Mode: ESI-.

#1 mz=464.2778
strong (>30%): 267.2329 [C17H31O2- (loss of C5H12NO5P)]
medium (5-30%): 78.9578 196.0372 268.2363 464.2778 [C22H43NO7P- (precursor)]
weak (<5%): 59.0125 140.0111 152.9947 214.0481
-> Level 3: LPE 17:1 | C22H44NO7P | [M-H]-. Double-bond position and branching are not determined. Collision energy 27.5.

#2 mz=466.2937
strong (>30%): 78.9578 269.2486 [C17H33O2- (loss of C5H12NO5P)]
medium (5-30%): 152.9949 196.0375 270.2520 466.2938 [C22H45NO7P- (precursor)]
weak (<5%): 96.9685 140.0107 171.0051
-> [M-H]- of LPE 17:0, C22H46NO7P (rule-based lipid annotation). Collision energy 27.5.

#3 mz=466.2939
strong (>30%): 255.2327 [C16H31O2-]
medium (5-30%): 78.9578 210.0532 256.2361 466.2941 [C22H45NO7P- (precursor)]
weak (<5%): 154.0267
-> C22H45NO7P-; most likely C22H46NO7P as [M-H]-. No structure assigned. Class: Glycerophospholipids. Estimated probability 0.98. Collision energy 27.5.
Possible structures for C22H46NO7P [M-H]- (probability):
CCCCCCCCCCCCCCCC(=O)OCC(O)COP(=O)(O)OCCNC (in silico): 20%
1-(2-methoxy-5Z-hexadecenyl)-glycero-3-phosphoethanolamine, CCCCCCCCCCC=CCCC(COCC(O)COP(=O)(O)OCCN)OC: 5%
CCCCCCCCCCCCCCCC(=O)OCC(COP(=O)(O)OCCN)OC: 4%
not listed: 71%

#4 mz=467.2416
strong (>30%): 239.2013
medium (5-30%): 78.9577 152.9950 240.2053 467.2410 [C21H40O9P- (precursor)]
weak (<5%): 59.0125 227.0326 [C6H12O7P-] 245.0423
-> Lipid: LPG 15:1 (C21H41O9P, [M-H]-). Collision energy 27.5.

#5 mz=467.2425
strong (>30%): 78.9577 152.9949 239.2010 245.0428 467.2419 [C21H40O9P- (precursor)]
medium (5-30%): 59.0125 85.0283 96.9683 171.0059 [C3H8O6P-] 191.0195 197.0274 227.0323 [C6H12O7P-] 291.1967 [C18H27O3- (loss of C3H13O6P)] 325.1842 407.1375
weak (<5%): 128.9917 147.0290 245.0674
-> Fragments are those of a lysophosphatidylglycerol. Mass fits LPG 15:1, C21H41O9P, as [M-H]-. Collision energy 27.5.

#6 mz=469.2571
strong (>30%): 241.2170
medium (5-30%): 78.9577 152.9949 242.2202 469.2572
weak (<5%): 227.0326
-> [M-H]- of LPG 15:0, C21H43O9P (rule-based lipid annotation). Collision energy 27.5.

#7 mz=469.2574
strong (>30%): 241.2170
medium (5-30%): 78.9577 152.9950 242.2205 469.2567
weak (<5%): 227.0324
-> [M-H]- of LPG 15:0, C21H43O9P (rule-based lipid annotation). Collision energy 27.5.

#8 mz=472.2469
strong (>30%): 275.2015 [C18H27O2- (loss of C5H12NO5P)]
medium (5-30%): 59.0126 78.9577 214.0475 276.2055 472.2462 [C23H39NO7P- (precursor)]
weak (<5%): 140.0109 162.8385 196.0371 231.2109
-> LPE 18:4, C23H40NO7P, [M-H]-; lysophosphatidylethanolamine by its class-specific fragments. Collision energy 27.5.

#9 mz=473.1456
strong (>30%): 247.0762 [C17H11O2-] 249.0918 [C17H13O2-] 293.0820 [C18H13O4- (loss of C6H12O6)]
medium (5-30%): 59.0125 143.0495 234.0676 237.0917 248.0836 250.0946 294.0858 311.0921
weak (<5%): 71.0126 78.9577 89.0232 129.0334 145.0649 246.0697 267.1022
-> C24H25O10-; most likely C24H26O10 as [M-H]-. No structure assigned. Estimated probability 0.99. Collision energy 27.5.

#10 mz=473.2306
strong (>30%): 277.2173 [C18H29O2- (loss of C5H9O6P)]
medium (5-30%): 78.9577 278.2207 473.2317 [C23H38O8P- (precursor)]
weak (<5%): 59.0125 120.9686 152.9948 195.0056
-> Lipid PA 20:3 (C23H39O8P, [M-H]-); chains and positions are not fixed. Estimated probability 0.91. Collision energy 27.5.

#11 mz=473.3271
strong (>30%): 263.1652 [C16H23O3-]
medium (5-30%): 193.1229 264.1690 277.2174 [C18H29O2- (loss of C11H16O3)] 473.3258 [C29H45O5- (precursor)]
weak (<5%): 69.0332 78.9578 83.0489 127.1119
-> The ion is C29H45O5-. Estimated probability 0.92. Collision energy 27.5.
Possible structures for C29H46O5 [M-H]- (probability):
CCCC(=CC(=O)CCc1cc(OC2CCCC2)c(O)c(C(CCOC)CCC(C)C)c1)CO: 17%
not listed: 83%

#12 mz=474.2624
strong (>30%): 277.2171 [C18H29O2- (loss of C5H12NO5P)]
medium (5-30%): 78.9578 278.2205 474.2632 [C23H41NO7P- (precursor)]
weak (<5%): 140.0108 214.0472
-> Fragments are those of a lysophosphatidylethanolamine. Mass fits LPE 18:3, C23H42NO7P, as [M-H]-. Collision energy 27.5.

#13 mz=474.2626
strong (>30%): 277.2173 [C18H29O2- (loss of C5H12NO5P)]
medium (5-30%): 78.9578 140.0110 196.0373 278.2205 474.2624 [C23H41NO7P- (precursor)]
weak (<5%): 152.9951 214.0470
-> lysophosphatidylethanolamine; LPE 18:3; C23H42NO7P; [M-H]-. Collision energy 27.5.

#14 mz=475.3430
strong (>30%): 457.3322 [C29H45O4- (loss of H2O)]
medium (5-30%): 65.0384 78.9578 97.0647 121.0648 185.1179 [C10H17O3-] 235.1339 [C14H19O3-] 257.1546 [C17H21O2-] 399.2904 [C26H39O3- (loss of C3H8O2)] 458.3354 475.3436 [C29H47O5- (precursor)]
weak (<5%): 71.0490 110.9841 125.0962 152.9951 167.0107 243.1391 [C16H19O2-] 307.1915 [C18H27O4- (loss of C11H20O)]
-> The ion is C29H47O5-. Estimated probability 0.98. Collision energy 27.5.

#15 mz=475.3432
strong (>30%): 457.3322 [C29H45O4- (loss of H2O)] 475.3469 [C29H47O5- (precursor)]
medium (5-30%): 78.9576 99.0438 123.0808 152.9950 245.1907 299.2380 [C21H31O- (loss of C8H16O4)] 381.2795 399.2901 439.3224 [C29H43O3- (loss of 2 H2O)] 458.3354
weak (<5%): 59.0124 81.0333 121.0648 243.1378 289.1815 441.2996
-> The ion is C29H47O5-. Estimated probability 0.97. Collision energy 27.5.

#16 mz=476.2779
strong (>30%): 279.2328 [C18H31O2- (loss of C5H12NO5P)]
medium (5-30%): 78.9578 140.0109 196.0374 280.2364 476.2781 [C23H43NO7P- (precursor)]
weak (<5%): 152.9950 214.0481
-> Fragments are those of a lysophosphatidylethanolamine. Mass fits LPE 18:2, C23H44NO7P, as [M-H]-. Collision energy 27.5.

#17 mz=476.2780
strong (>30%): 78.9578 279.2329 [C18H31O2- (loss of C5H12NO5P)] 476.2785 [C23H43NO7P- (precursor)]
medium (5-30%): 152.9949 171.0057 280.2368
weak (<5%): 70.1013 96.9684 140.0108 214.0479
-> Level 3: LPE 18:2 | C23H44NO7P | [M-H]-. Collision energy 27.5.

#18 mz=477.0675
strong (>30%): 301.0353 [C15H9O7- (loss of C6H8O6)]
medium (5-30%): 59.0124 71.0125 107.0127 121.0282 151.0027 178.9976 255.0291 265.0867 477.0653 [C21H17O13- (precursor)]
weak (<5%): 65.0020 93.0335 109.0282 113.0233 163.0027 169.0131 229.0500 302.0373
-> [M-H]- of Quercetin-3-O-glucuronide (C21H18O13); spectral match. O=C(O)C1OC(Oc2c(-c3ccc(O)c(O)c3)oc3cc(O)cc(O)c3c2=O)C(O)C(O)C1O Stereochemistry is not determined. Compound class: Phenylpropanoids and polyketides > Flavonoids. Collision energy 27.5.

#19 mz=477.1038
strong (>30%): 243.0296 271.0247 314.0431 [C16H10O7-•] 477.1034 [C22H21O12- (precursor)]
medium (5-30%): 242.0217 257.0454 [C14H9O5-] 270.0168 285.0406 [C15H9O6- (loss of C7H12O6)] 286.0469 299.0200 315.0491
weak (<5%): 59.0125 151.0026 199.0390 215.0341 227.0348 [C13H7O4-] 244.0327 300.0262
-> [M-H]-, C22H22O12, COc1cc(-c2oc3cc(O)cc(O)c3c(=O)c2OC2OC(CO)C(O)C(O)C2O)ccc1O, Isorhamnetin-3-O-glucoside [level 2] Regioisomers cannot be ruled out by MS2. Collision energy 27.5.

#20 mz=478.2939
strong (>30%): 78.9578 281.2486 [C18H33O2- (loss of C5H12NO5P)] 478.2939 [C23H45NO7P- (precursor)]
medium (5-30%): 152.9949 171.0056 282.2523
weak (<5%): 70.1025 96.9684
-> Lipid: LPE 18:1 (C23H46NO7P, [M-H]-). Collision energy 27.5.

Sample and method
Study organism: Cucurbita moschata
MS platform: Q Exactive
Study: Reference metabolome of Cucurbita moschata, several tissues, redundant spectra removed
